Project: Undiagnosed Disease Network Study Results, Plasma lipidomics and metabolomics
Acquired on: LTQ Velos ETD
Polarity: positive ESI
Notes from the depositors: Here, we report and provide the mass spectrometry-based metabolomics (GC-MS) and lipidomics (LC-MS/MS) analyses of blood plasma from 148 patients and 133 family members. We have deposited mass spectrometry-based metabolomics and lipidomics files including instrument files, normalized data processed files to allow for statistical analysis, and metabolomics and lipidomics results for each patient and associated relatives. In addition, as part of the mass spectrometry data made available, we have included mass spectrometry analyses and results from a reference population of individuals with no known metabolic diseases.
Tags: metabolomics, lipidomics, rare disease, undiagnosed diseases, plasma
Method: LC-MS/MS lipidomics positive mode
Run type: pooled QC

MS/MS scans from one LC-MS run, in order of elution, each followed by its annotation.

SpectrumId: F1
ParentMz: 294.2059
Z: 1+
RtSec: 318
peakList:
  221.1173: 100  # C13H17O3+ (C4H11N lost)
  203.1068: 39
  161.0961: 17  # C11H13O+ (C6H15NO2 lost)
  294.2078: 10  # C17H28NO3+ (precursor)
  175.1122: 4  # C12H15O+ (C5H13NO2 lost)
ID: Composition C17H28NO3+; not identified further. Likely class: Benzene and substituted derivatives.

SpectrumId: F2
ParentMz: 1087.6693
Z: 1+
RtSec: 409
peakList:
  184.0734: 100  # C5H15NO4P+
  544.3399: 68
  104.1069: 55  # C5H14NO+
  526.3297: 16
ID: Composition C56H101N2O14P2+; not identified further. Likely class: Glycerophospholipids.

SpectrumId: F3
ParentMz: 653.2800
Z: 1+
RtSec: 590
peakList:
  597.2191: 100  # C32H32F3N2O6+ (C4H8 lost)
  653.2804: 66  # C36H40F3N2O6+ (precursor)
  541.1571: 36  # C28H24F3N2O6+ (C8H16 lost)
  369.1820: 16
  329.0969: 9
  409.0634: 8
  447.1689: 6  # C27H22F3N2O+
ID: Formula only (level 4): C36H39F3N2O6, [M+H]+.

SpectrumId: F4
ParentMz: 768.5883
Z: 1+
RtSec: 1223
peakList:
  184.0727: 100  # C5H15NO4P+
  627.5629: 30
  708.5456: 17  # C42H77O6P+•
  709.5592: 13
  502.4456: 6
ID: Composition C44H83NO7P+; not identified further. Likely class: Glycerophospholipids.

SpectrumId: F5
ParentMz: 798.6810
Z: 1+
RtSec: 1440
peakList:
  264.2684: 100  # C18H34N+
  184.0732: 33
  282.2798: 13  # C18H36NO+
  739.5621: 13
  146.9818: 11
  252.2690: 10  # C17H34N+
  593.5868: 9  # C39H77O3+
  250.2527: 8  # C17H32N+
  615.5706: 5
ID: hexosylceramide; HexCer 18:1;O2/23:0; C47H91NO8; [M+H]+. Double-bond positions are not determined.

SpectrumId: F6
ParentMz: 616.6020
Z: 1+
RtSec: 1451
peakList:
  262.2527: 100  # C18H32N+
  280.2634: 18  # C18H34NO+
  250.2528: 15  # C17H32N+
  264.2685: 5  # C18H34N+
ID: Composition C41H78NO2+; not identified further. Likely class: Fatty Acyls.

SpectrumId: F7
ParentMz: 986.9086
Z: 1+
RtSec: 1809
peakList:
  601.5196: 100  # C39H69O4+
  687.5969: 83
  689.6298: 73  # C44H83NO4+•
  969.8516: 58
  951.8771: 10  # C63H115O5+ (H2O + NH3 lost)
  603.4714: 10
  715.6329: 9
  685.6495: 7  # C46H85O3+
  713.6054: 7
  663.6296: 6  # C43H83O4+
  691.5521: 5
ID: Composition C63H120NO6+; not identified further. Likely class: Glycerolipids.

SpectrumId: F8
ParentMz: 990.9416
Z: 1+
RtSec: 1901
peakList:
  691.6480: 100
  605.5399: 74  # C38H71NO4+•
  689.6396: 69
  577.4964: 51
  717.6584: 51
  633.5920: 14
  661.6131: 13  # C43H81O4+
  973.8688: 10
ID: Composition C63H124NO6+; not identified further. Likely class: Glycerolipids.
